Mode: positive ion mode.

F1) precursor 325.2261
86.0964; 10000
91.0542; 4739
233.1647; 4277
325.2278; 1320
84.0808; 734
Denatonium, C21H29N2O, [M]+, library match (level 2). SMILES CC[N+](CC)(CC(=O)Nc1c(C)cccc1C)Cc1ccccc1 Stereochemistry is not determined. Compound class: Organic acids and derivatives > Carboxylic acids and derivatives. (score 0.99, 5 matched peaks). It comes off at 270 s.
Peak formulas, by exact mass: 84.0808 C5H10N+; 86.0964 C5H12N+; 91.0542 C7H7+ benzyl/tropylium; 233.1647 C14H21N2O+ (loss of C7H8); 325.2278 C21H29N2O+ (precursor)

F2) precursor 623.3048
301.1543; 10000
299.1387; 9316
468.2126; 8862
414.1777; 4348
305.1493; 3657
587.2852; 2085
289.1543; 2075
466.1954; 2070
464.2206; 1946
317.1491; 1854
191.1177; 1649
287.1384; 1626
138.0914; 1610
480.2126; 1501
Ion C33H43N4O8+, likely [M+H]+ of C33H42N4O8; structure open. Likely class: Tetrapyrroles and derivatives. Confidence 0.92. It comes off at 270 s.
Peak formulas, by exact mass: 138.0914 C8H12NO+; 191.1177 C11H15N2O+; 287.1384 C16H19N2O3+; 289.1543 C16H21N2O3+; 299.1387 C17H19N2O3+; 301.1543 C17H21N2O3+; 305.1493 C16H21N2O4+; 317.1491 C17H21N2O4+; 414.1777 C22H26N2O6+•; 464.2206 C31H30NO3+; 468.2126 C25H30N3O6+; 480.2126 C26H30N3O6+; 587.2852 C33H39N4O6+ (loss of 2 H2O)

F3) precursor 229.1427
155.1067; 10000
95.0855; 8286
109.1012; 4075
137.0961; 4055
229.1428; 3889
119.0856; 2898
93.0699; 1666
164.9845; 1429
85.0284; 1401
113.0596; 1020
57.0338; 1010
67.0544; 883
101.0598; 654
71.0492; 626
Ion C12H21O4+, likely [M+H]+ of C12H20O4; structure open. Confidence 0.94. It comes off at 270 s.
Peak formulas, by exact mass: 57.0338 C3H5O+; 67.0544 C5H7+; 71.0492 C4H7O+; 85.0284 C4H5O2+; 93.0699 C7H9+; 95.0855 C7H11+; 101.0598 C5H9O2+; 109.1012 C8H13+; 113.0596 C6H9O2+; 119.0856 C9H11+; 137.0961 C9H13O+ (loss of C3H8O3); 155.1067 C9H15O2+ (loss of C3H6O2); 229.1428 C12H21O4+ (precursor)

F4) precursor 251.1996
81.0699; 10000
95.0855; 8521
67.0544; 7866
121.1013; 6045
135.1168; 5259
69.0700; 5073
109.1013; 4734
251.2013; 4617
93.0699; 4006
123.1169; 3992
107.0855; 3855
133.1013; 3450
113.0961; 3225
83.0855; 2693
Ion formula C16H27O2+; adduct and structure open. Likely class: Fatty Acyls. Confidence 1.00. It comes off at 272 s.
Peak formulas, by exact mass: 67.0544 C5H7+; 69.0700 C5H9+; 81.0699 C6H9+; 83.0855 C6H11+; 93.0699 C7H9+; 95.0855 C7H11+; 107.0855 C8H11+; 109.1013 C8H13+; 113.0961 C7H13O+; 121.1013 C9H13+; 123.1169 C9H15+; 133.1013 C10H13+; 135.1168 C10H15+; 251.2013 C16H27O2+ (precursor)

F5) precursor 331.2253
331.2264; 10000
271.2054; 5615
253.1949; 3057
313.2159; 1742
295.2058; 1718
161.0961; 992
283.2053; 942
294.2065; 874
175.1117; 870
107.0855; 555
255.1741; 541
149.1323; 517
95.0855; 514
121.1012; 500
Ion formula C21H31O3+; adduct and structure open. Confidence 1.00. It comes off at 272 s.
Peak formulas, by exact mass: 95.0855 C7H11+; 107.0855 C8H11+; 121.1012 C9H13+; 149.1323 C11H17+; 161.0961 C11H13O+; 175.1117 C12H15O+; 253.1949 C19H25+ (loss of C2H6O3); 255.1741 C18H23O+ (loss of C3H8O2); 271.2054 C19H27O+ (loss of C2H4O2); 283.2053 C20H27O+ (loss of CH4O2); 295.2058 C21H27O+ (loss of 2 H2O); 313.2159 C21H29O2+ (loss of H2O); 331.2264 C21H31O3+ (precursor)

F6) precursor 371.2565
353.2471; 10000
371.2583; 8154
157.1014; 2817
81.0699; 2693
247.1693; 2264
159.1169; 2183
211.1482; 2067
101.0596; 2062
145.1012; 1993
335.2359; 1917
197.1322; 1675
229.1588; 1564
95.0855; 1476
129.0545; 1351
Ion formula C24H35O3+; adduct and structure open. Likely class: Steroids and steroid derivatives. Confidence 1.00. It comes off at 273 s.
Peak formulas, by exact mass: 81.0699 C6H9+; 95.0855 C7H11+; 101.0596 C5H9O2+; 129.0545 C6H9O3+; 145.1012 C11H13+; 157.1014 C12H13+; 159.1169 C12H15+; 197.1322 C15H17+; 211.1482 C16H19+; 229.1588 C16H21O+; 247.1693 C16H23O2+; 335.2359 C24H31O+ (loss of 2 H2O); 353.2471 C24H33O2+ (loss of H2O); 371.2583 C24H35O3+ (precursor)

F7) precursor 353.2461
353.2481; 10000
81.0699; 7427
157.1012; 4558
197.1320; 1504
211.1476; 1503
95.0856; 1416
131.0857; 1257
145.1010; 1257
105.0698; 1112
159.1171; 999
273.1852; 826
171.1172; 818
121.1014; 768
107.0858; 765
Best ion formula, uncertain: C24H33O2+. Confidence 0.81. Possibly an in-source product of F6. It comes off at 275 s.
Peak formulas, by exact mass: 81.0699 C6H9+; 95.0856 C7H11+; 105.0698 C8H9+; 107.0858 C8H11+; 121.1014 C9H13+; 131.0857 C10H11+; 145.1010 C11H13+; 157.1012 C12H13+; 159.1171 C12H15+; 171.1172 C13H15+; 197.1320 C15H17+; 211.1476 C16H19+; 273.1852 C18H25O2+ (loss of C6H8); 353.2481 C24H33O2+ (precursor)

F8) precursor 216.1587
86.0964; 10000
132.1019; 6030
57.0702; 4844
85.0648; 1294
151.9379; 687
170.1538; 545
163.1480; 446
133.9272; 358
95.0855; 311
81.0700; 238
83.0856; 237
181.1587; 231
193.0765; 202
Ion C11H22NO3+, likely [M+H]+ of C11H21NO3; structure open. Likely class: Carboxylic acids and derivatives. Confidence 0.95. It comes off at 276 s.
Peak formulas, by exact mass: 57.0702 C4H9+; 85.0648 C5H9O+; 86.0964 C5H12N+; 132.1019 C6H14NO2+ (loss of C5H8O); 170.1538 C10H20NO+ (loss of CH2O2)

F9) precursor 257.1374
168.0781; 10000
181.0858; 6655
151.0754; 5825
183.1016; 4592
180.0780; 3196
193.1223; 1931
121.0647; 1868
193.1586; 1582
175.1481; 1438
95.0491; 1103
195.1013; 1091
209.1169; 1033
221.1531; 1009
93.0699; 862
Ion C13H21O5+, likely [M+H]+ of C13H20O5; structure open. Confidence 0.97. It comes off at 276 s.
Peak formulas, by exact mass: 93.0699 C7H9+; 95.0491 C6H7O+; 121.0647 C8H9O+; 151.0754 C9H11O2+; 168.0781 C9H12O3+•; 180.0780 C10H12O3+•; 181.0858 C10H13O3+ (loss of C3H8O2); 183.1016 C10H15O3+ (loss of C3H6O2); 193.1223 C12H17O2+ (loss of CH2O2 + H2O); 195.1013 C11H15O3+ (loss of C2H6O2); 209.1169 C12H17O3+ (loss of CH4O2)

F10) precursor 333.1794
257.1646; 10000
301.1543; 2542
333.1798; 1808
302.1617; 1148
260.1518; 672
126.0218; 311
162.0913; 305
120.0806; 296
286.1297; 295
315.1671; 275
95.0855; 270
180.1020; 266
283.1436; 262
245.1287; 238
Ion C18H25N2O4+, likely [M+H]+ of C18H24N2O4; structure open. Confidence 0.96. It comes off at 278 s.
Peak formulas, by exact mass: 257.1646 C16H21N2O+ (loss of C2H4O3); 301.1543 C17H21N2O3+ (loss of CH4O); 302.1617 C17H22N2O3+•; 333.1798 C18H25N2O4+ (precursor)

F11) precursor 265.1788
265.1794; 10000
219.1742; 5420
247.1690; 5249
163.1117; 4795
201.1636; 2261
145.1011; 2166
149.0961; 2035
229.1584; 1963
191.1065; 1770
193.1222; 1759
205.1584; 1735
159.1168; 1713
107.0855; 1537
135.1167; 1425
Ion formula C16H25O3+; adduct and structure open. Confidence 1.00. It comes off at 278 s.
Peak formulas, by exact mass: 107.0855 C8H11+; 135.1167 C10H15+; 145.1011 C11H13+; 149.0961 C10H13O+; 159.1168 C12H15+; 163.1117 C11H15O+; 191.1065 C12H15O2+ (loss of C4H10O); 193.1222 C12H17O2+ (loss of C4H8O); 201.1636 C15H21+ (loss of CH2O2 + H2O); 205.1584 C14H21O+ (loss of C2H4O2); 219.1742 C15H23O+ (loss of CH2O2); 229.1584 C16H21O+ (loss of 2 H2O); 247.1690 C16H23O2+ (loss of H2O); 265.1794 C16H25O3+ (precursor)
Chance of each structure for C16H24O3 [M+H]+: dinor-OPDA, CCC=CCC1C(=O)C=CC1CCCCCC(=O)O 30%; something else 70%

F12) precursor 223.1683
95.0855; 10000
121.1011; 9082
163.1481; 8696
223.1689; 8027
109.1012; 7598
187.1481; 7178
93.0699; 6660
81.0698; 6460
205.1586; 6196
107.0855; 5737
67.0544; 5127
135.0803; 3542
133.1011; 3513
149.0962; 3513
Ion formula C14H23O2+; adduct and structure open. Confidence 1.00. It comes off at 280 s.
Peak formulas, by exact mass: 67.0544 C5H7+; 81.0698 C6H9+; 93.0699 C7H9+; 95.0855 C7H11+; 107.0855 C8H11+; 109.1012 C8H13+; 121.1011 C9H13+; 133.1011 C10H13+ (loss of C4H10O2); 135.0803 C9H11O+ (loss of C5H12O); 149.0962 C10H13O+ (loss of C4H10O); 163.1481 C12H19+ (loss of C2H4O2); 187.1481 C14H19+ (loss of 2 H2O); 205.1586 C14H21O+ (loss of H2O); 223.1689 C14H23O2+ (precursor)

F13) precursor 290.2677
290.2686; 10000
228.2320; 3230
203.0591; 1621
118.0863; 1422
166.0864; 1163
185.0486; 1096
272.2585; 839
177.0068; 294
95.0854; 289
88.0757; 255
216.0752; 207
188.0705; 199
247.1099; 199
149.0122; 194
Ion formula C16H36NO3+; adduct and structure open. Confidence 0.97. It comes off at 285 s.
Peak formulas, by exact mass: 88.0757 C4H10NO+; 95.0854 C7H11+; 118.0863 C5H12NO2+; 228.2320 C14H30NO+ (loss of C2H6O2); 272.2585 C16H34NO2+ (loss of H2O); 290.2686 C16H36NO3+ (precursor)

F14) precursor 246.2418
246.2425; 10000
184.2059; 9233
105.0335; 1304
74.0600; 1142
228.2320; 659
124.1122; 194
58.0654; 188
Ion C14H32NO2+, likely [M+H]+ of C14H31NO2; structure open. Confidence 0.94. It comes off at 286 s.
Peak formulas, by exact mass: 74.0600 C3H8NO+; 184.2059 C12H26N+ (loss of C2H6O2); 228.2320 C14H30NO+ (loss of H2O); 246.2425 C14H32NO2+ (precursor)

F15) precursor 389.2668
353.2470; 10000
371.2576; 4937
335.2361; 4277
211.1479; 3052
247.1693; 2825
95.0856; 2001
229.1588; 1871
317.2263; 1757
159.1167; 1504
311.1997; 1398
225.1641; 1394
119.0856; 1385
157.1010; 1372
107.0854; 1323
Ion formula C24H37O4+; adduct and structure open. Likely class: Steroids and steroid derivatives. Confidence 1.00. It comes off at 287 s.
Peak formulas, by exact mass: 95.0856 C7H11+; 107.0854 C8H11+; 119.0856 C9H11+; 157.1010 C12H13+; 159.1167 C12H15+; 211.1479 C16H19+; 225.1641 C17H21+; 229.1588 C16H21O+; 247.1693 C16H23O2+; 311.1997 C21H27O2+ (loss of C3H10O2); 317.2263 C24H29+ (loss of H8O4); 335.2361 C24H31O+ (loss of 3 H2O); 353.2470 C24H33O2+ (loss of 2 H2O); 371.2576 C24H35O3+ (loss of H2O)

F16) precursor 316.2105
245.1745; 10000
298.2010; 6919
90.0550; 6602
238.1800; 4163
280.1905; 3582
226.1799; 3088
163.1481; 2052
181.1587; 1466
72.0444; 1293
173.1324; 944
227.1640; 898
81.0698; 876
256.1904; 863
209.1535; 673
Ion C16H30NO5+, likely [M+H]+ of C16H29NO5; structure open. Likely class: Carboxylic acids and derivatives. Confidence 0.99. It comes off at 289 s.
Peak formulas, by exact mass: 72.0444 C3H6NO+; 81.0698 C6H9+; 90.0550 C3H8NO2+; 163.1481 C12H19+; 173.1324 C13H17+; 181.1587 C12H21O+; 209.1535 C13H21O2+; 226.1799 C13H24NO2+ (loss of C3H6O3); 227.1640 C13H23O3+ (loss of C3H7NO2); 238.1800 C14H24NO2+ (loss of C2H6O3); 245.1745 C13H25O4+ (loss of C3H5NO); 256.1904 C14H26NO3+ (loss of C2H4O2); 280.1905 C16H26NO3+ (loss of 2 H2O); 298.2010 C16H28NO4+ (loss of H2O)
Chance of each structure for C16H29NO5 [M+H]+: O=C(O)CCCCCCCCCCCC(=O)NCCC(=O)O (in silico) 17%; something else 83%

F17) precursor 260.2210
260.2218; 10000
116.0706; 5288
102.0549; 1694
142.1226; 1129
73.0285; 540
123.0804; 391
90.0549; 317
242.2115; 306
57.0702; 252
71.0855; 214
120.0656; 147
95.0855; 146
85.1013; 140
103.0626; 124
Ion formula C14H30NO3+; adduct and structure open. Confidence 0.98. It comes off at 289 s.
Peak formulas, by exact mass: 57.0702 C4H9+; 71.0855 C5H11+; 73.0285 C3H5O2+; 90.0549 C3H8NO2+; 102.0549 C4H8NO2+; 116.0706 C5H10NO2+; 123.0804 C8H11O+; 142.1226 C8H16NO+; 242.2115 C14H28NO2+ (loss of H2O); 260.2218 C14H30NO3+ (precursor)

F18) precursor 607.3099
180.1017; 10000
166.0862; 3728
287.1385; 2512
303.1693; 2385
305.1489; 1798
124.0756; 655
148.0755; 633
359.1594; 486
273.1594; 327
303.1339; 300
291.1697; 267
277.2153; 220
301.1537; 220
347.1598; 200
Ion C33H43N4O7+, likely [M+H]+ of C33H42N4O7; structure open. Likely class: Tetrapyrroles and derivatives. Confidence 0.96. It comes off at 291 s.
Peak formulas, by exact mass: 124.0756 C7H10NO+; 148.0755 C9H10NO+; 166.0862 C9H12NO2+; 180.1017 C10H14NO2+; 287.1385 C16H19N2O3+; 303.1693 C17H23N2O3+; 305.1489 C16H21N2O4+; 359.1594 C19H23N2O5+

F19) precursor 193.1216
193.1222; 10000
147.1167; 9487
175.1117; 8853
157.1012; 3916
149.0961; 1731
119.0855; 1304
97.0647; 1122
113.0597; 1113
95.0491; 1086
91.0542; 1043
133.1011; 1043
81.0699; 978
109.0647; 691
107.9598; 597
Ion formula C12H17O2+; adduct and structure open. Confidence 1.00. It comes off at 292 s.
Peak formulas, by exact mass: 81.0699 C6H9+; 91.0542 C7H7+; 95.0491 C6H7O+ (loss of C6H10O); 97.0647 C6H9O+ (loss of C6H8O); 109.0647 C7H9O+ (loss of C5H8O); 113.0597 C6H9O2+ (loss of C6H8); 119.0855 C9H11+ (loss of C3H6O2); 133.1011 C10H13+ (loss of C2H4O2); 147.1167 C11H15+ (loss of CH2O2); 149.0961 C10H13O+ (loss of C2H4O); 157.1012 C12H13+ (loss of 2 H2O); 175.1117 C12H15O+ (loss of H2O); 193.1222 C12H17O2+ (precursor)

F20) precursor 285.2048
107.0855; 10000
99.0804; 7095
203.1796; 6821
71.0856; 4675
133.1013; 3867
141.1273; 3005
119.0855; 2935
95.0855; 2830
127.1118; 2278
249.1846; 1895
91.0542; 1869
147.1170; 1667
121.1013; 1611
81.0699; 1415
Ion C16H29O4+, likely [M+H]+ of C16H28O4; structure open. Confidence 0.81. It comes off at 294 s.
Peak formulas, by exact mass: 71.0856 C5H11+; 81.0699 C6H9+; 91.0542 C7H7+; 95.0855 C7H11+; 99.0804 C6H11O+; 107.0855 C8H11+; 119.0855 C9H11+; 121.1013 C9H13+; 127.1118 C8H15O+; 133.1013 C10H13+; 141.1273 C9H17O+; 147.1170 C11H15+; 203.1796 C15H23+ (loss of CH6O4); 249.1846 C16H25O2+ (loss of 2 H2O)

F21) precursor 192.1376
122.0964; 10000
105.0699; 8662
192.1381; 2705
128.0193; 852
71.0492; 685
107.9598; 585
Ion C12H18NO+, likely [M+H]+ of C12H17NO; structure open. Confidence 0.96. It comes off at 294 s.
Peak formulas, by exact mass: 71.0492 C4H7O+; 105.0699 C8H9+ (loss of C4H9NO); 122.0964 C8H12N+ (loss of C4H6O); 192.1381 C12H18NO+ (precursor)
Chance of each structure for C12H17NO [M+H]+: N-Phenethylisobutyramide, CC(C)C(=O)NCCc1ccccc1 30%; C4 0 N-Acyl 2-phenylethylamine, CCCC(=O)NCCc1ccccc1 17%; something else 53%

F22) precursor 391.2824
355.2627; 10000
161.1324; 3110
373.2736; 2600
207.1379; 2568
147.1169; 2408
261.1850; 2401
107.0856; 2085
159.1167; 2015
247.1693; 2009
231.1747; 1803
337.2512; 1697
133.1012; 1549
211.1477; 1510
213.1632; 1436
Neutral formula C24H40O5 ([M+H-H2O]+); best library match cholic acid, SMILES CC(CCC(=O)O)C1CCC2C3C(O)CC4CC(O)CCC4(C)C3CC(O)C12C. Compound class: Lipids and lipid-like molecules / Steroids and steroid derivatives. It comes off at 295 s.
Peak formulas, by exact mass: 107.0856 C8H11+; 133.1012 C10H13+; 147.1169 C11H15+; 159.1167 C12H15+; 161.1324 C12H17+; 207.1379 C13H19O2+; 211.1477 C16H19+; 213.1632 C16H21+; 231.1747 C16H23O+; 247.1693 C16H23O2+; 261.1850 C17H25O2+; 355.2627 C24H35O2+ (loss of 2 H2O); 373.2736 C24H37O3+ (loss of H2O)

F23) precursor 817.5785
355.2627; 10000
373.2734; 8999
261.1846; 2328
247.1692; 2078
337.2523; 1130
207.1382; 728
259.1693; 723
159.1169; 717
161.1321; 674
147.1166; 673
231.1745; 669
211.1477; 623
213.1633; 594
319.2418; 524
Ion formula C48H81O10+; adduct and structure open. Likely class: Steroids and steroid derivatives. Confidence 1.00. It comes off at 295 s.
Peak formulas, by exact mass: 147.1166 C11H15+; 159.1169 C12H15+; 161.1321 C12H17+; 207.1382 C13H19O2+; 211.1477 C16H19+; 213.1633 C16H21+; 231.1745 C16H23O+; 247.1692 C16H23O2+; 259.1693 C17H23O2+; 261.1846 C17H25O2+; 319.2418 C24H31+; 337.2523 C24H33O+; 355.2627 C24H35O2+; 373.2734 C24H37O3+
Chance of each structure for C24H40O5 [2M+H]+: cholic acid, CC(CCC(=O)O)C1CCC2C3C(O)CC4CC(O)CCC4(C)C3CC(O)C12C 30%; something else 70%

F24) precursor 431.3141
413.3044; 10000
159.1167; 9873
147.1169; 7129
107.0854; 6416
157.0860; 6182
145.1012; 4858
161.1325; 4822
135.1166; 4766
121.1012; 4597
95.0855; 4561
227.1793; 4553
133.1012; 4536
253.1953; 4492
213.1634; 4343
Ion formula C27H43O4+; adduct and structure open. Likely class: Steroids and steroid derivatives. Confidence 1.00. It comes off at 301 s.
Peak formulas, by exact mass: 95.0855 C7H11+; 107.0854 C8H11+; 121.1012 C9H13+; 133.1012 C10H13+; 135.1166 C10H15+; 145.1012 C11H13+; 147.1169 C11H15+; 157.0860 C8H13O3+; 159.1167 C12H15+; 161.1325 C12H17+; 213.1634 C16H21+; 227.1793 C17H23+; 253.1953 C19H25+; 413.3044 C27H41O3+ (loss of H2O)

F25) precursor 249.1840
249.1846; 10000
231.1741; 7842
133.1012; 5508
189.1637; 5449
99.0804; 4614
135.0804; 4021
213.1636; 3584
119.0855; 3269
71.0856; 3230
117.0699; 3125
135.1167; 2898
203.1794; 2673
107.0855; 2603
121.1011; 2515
Ion formula C16H25O2+; adduct and structure open. Confidence 1.00. It comes off at 305 s.
Peak formulas, by exact mass: 71.0856 C5H11+; 99.0804 C6H11O+; 107.0855 C8H11+; 117.0699 C9H9+; 119.0855 C9H11+; 121.1011 C9H13+; 133.1012 C10H13+; 135.0804 C9H11O+; 135.1167 C10H15+; 189.1637 C14H21+ (loss of C2H4O2); 203.1794 C15H23+ (loss of CH2O2); 213.1636 C16H21+ (loss of 2 H2O); 231.1741 C16H23O+ (loss of H2O); 249.1846 C16H25O2+ (precursor)

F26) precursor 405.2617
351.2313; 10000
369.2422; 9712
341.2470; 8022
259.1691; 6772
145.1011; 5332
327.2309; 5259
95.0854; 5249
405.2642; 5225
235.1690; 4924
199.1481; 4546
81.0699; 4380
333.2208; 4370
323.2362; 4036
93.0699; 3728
Ion C24H37O5+, likely [M+H]+ of C24H36O5; structure open. Likely class: Steroids and steroid derivatives. Confidence 0.82. It comes off at 305 s.
Peak formulas, by exact mass: 81.0699 C6H9+; 93.0699 C7H9+; 95.0854 C7H11+; 145.1011 C11H13+; 199.1481 C15H19+; 235.1690 C15H23O2+; 259.1691 C17H23O2+; 323.2362 C23H31O+ (loss of CH6O4); 327.2309 C22H31O2+ (loss of C2H6O3); 333.2208 C24H29O+ (loss of H8O4); 341.2470 C23H33O2+ (loss of CH2O2 + H2O); 351.2313 C24H31O2+ (loss of 3 H2O); 369.2422 C24H33O3+ (loss of 2 H2O); 405.2642 C24H37O5+ (precursor)
Chance of each structure for C24H36O5 [M+H]+: CC(CCC(=O)O)C1CCC2C3OC(=O)CC4C5OC5CCC4(C)C3CCC12C 30%; 3alpha-Hydroxy-1,7-dioxo-5beta-cholan-24-oic Acid, CC(CCC(=O)O)C1CCC2C3C(=O)CC4CC(O)CC(=O)C4(C)C3CCC12C 14%; 6,7-diketolithocholic acid, CC(CCC(=O)O)C1CCC2C3C(=O)C(=O)C4CC(O)CCC4(C)C3CCC12C 7%; 2beta,3beta-Dihydroxy-6-oxo-5alpha-chol-7-en-24-oic acid, CC(CCC(=O)O)C1CCC2C3=CC(=O)C4CC(O)C(O)CC4(C)C3CCC21C 6%; something else 43%

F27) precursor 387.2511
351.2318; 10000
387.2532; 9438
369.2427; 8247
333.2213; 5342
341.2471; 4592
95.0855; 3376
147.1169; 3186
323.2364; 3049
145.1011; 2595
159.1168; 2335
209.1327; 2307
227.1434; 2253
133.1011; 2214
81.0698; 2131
Ion formula C24H35O4+; adduct and structure open. Likely class: Steroids and steroid derivatives. Confidence 1.00. It comes off at 306 s.
Peak formulas, by exact mass: 81.0698 C6H9+; 95.0855 C7H11+; 133.1011 C10H13+; 145.1011 C11H13+; 147.1169 C11H15+; 159.1168 C12H15+; 209.1327 C16H17+; 227.1434 C16H19O+; 323.2364 C23H31O+ (loss of CH2O2 + H2O); 333.2213 C24H29O+ (loss of 3 H2O); 341.2471 C23H33O2+ (loss of CH2O2); 351.2318 C24H31O2+ (loss of 2 H2O); 369.2427 C24H33O3+ (loss of H2O); 387.2532 C24H35O4+ (precursor)

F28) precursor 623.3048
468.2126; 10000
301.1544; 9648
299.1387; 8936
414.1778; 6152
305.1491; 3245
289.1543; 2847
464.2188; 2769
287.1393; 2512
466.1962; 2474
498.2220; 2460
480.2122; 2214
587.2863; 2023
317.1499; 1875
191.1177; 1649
Ion C33H43N4O8+, likely [M+H]+ of C33H42N4O8; structure open. Likely class: Tetrapyrroles and derivatives. Confidence 0.91. It comes off at 306 s.
Peak formulas, by exact mass: 191.1177 C11H15N2O+; 287.1393 C16H19N2O3+; 289.1543 C16H21N2O3+; 299.1387 C17H19N2O3+; 301.1544 C17H21N2O3+; 305.1491 C16H21N2O4+; 317.1499 C17H21N2O4+; 414.1778 C22H26N2O6+•; 464.2188 C26H30N3O5+; 466.1962 C25H28N3O6+; 468.2126 C25H30N3O6+; 480.2122 C26H30N3O6+; 498.2220 C26H32N3O7+; 587.2863 C33H39N4O6+ (loss of 2 H2O)

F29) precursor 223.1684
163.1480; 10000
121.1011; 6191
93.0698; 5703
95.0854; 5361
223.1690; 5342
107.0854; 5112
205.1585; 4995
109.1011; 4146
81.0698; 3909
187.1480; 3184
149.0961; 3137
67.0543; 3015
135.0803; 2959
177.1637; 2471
Ion formula C14H23O2+; adduct and structure open. Confidence 1.00. It comes off at 308 s.
Peak formulas, by exact mass: 67.0543 C5H7+; 81.0698 C6H9+; 93.0698 C7H9+; 95.0854 C7H11+; 107.0854 C8H11+; 109.1011 C8H13+; 121.1011 C9H13+; 135.0803 C9H11O+ (loss of C5H12O); 149.0961 C10H13O+ (loss of C4H10O); 163.1480 C12H19+ (loss of C2H4O2); 177.1637 C13H21+ (loss of CH2O2); 187.1480 C14H19+ (loss of 2 H2O); 205.1585 C14H21O+ (loss of H2O); 223.1690 C14H23O2+ (precursor)

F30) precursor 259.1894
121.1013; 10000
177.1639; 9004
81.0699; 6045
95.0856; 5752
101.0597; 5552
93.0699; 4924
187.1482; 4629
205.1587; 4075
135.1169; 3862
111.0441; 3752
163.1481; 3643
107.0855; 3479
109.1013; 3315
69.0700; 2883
Ion formula C14H27O4+; adduct and structure open. Confidence 1.00. It comes off at 309 s.
Peak formulas, by exact mass: 69.0700 C5H9+; 81.0699 C6H9+; 93.0699 C7H9+; 95.0856 C7H11+; 101.0597 C5H9O2+; 107.0855 C8H11+; 109.1013 C8H13+; 111.0441 C6H7O2+; 121.1013 C9H13+; 135.1169 C10H15+; 163.1481 C12H19+ (loss of C2H8O4); 177.1639 C13H21+ (loss of CH6O4); 187.1482 C14H19+ (loss of H8O4); 205.1587 C14H21O+ (loss of 3 H2O)

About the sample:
Species: Panthera tigris
MS platform: Q Exactive
Preparation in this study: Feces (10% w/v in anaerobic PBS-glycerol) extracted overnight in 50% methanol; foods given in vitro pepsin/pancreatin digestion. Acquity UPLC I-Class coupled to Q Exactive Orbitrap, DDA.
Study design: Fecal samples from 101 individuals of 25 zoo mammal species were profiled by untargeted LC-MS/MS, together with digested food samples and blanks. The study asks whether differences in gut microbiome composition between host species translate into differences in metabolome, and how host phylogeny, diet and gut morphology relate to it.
Material: feces
Method: LC-MS/MS, Q Exactive, DDA
Extract: 50% methanol
Study: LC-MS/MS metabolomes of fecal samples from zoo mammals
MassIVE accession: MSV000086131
